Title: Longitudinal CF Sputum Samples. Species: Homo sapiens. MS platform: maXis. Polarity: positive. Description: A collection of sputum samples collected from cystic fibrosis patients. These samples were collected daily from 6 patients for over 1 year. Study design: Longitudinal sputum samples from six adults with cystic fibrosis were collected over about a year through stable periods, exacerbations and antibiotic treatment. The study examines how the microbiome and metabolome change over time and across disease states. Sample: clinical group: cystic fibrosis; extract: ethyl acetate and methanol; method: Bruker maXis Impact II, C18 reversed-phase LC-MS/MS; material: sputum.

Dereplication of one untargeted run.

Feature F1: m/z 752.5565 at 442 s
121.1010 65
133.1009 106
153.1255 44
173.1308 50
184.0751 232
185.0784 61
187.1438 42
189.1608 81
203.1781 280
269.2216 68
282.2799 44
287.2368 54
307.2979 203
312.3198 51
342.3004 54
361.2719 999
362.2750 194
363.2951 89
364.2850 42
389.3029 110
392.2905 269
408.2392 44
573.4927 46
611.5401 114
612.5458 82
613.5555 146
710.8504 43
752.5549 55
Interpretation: Composition C43H79NO7P+; not identified further. Class: Glycerophospholipids.

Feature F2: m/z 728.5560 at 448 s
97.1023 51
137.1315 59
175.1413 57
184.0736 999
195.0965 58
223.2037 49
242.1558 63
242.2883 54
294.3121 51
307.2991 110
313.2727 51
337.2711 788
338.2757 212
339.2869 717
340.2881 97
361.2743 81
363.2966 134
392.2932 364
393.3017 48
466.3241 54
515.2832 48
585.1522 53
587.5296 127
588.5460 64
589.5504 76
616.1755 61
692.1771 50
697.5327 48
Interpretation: Composition C41H79NO7P+; not identified further. Class: Glycerophospholipids.

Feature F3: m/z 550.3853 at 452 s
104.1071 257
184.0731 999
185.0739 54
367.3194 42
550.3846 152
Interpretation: Lipid: LPC 20:1 (C28H56NO7P, [M+H]+).

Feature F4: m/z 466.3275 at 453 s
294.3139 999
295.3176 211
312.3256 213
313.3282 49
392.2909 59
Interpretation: Composition C23H49NO6P+; not identified further. Class: Glycerophospholipids.

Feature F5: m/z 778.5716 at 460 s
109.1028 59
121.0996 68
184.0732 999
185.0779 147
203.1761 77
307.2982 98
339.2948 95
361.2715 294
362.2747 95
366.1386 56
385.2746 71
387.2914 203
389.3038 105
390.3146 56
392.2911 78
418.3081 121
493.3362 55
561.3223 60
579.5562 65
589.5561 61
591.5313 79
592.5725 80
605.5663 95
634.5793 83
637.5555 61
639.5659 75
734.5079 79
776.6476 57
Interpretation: Tentative composition C45H81NO7P+. Class: Glycerophospholipids.

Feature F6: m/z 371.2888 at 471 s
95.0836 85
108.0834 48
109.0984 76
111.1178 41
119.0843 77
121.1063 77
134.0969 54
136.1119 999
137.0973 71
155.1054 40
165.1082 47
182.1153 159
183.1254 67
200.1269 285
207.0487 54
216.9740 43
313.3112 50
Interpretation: Composition C20H39N2O4+; not identified further.

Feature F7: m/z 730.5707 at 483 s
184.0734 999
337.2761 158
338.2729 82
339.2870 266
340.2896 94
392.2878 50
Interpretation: Composition C41H81NO7P+; not identified further. Class: Glycerophospholipids.

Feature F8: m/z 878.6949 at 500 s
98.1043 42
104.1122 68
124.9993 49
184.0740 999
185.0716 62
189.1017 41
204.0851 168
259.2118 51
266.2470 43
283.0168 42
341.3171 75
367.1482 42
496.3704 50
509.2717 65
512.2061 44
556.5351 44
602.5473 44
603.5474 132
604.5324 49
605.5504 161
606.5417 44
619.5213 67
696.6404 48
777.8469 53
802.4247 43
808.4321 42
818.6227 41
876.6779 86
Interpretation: [M+H]+ of PC O-44:5, C52H96NO7P (rule-based lipid annotation).
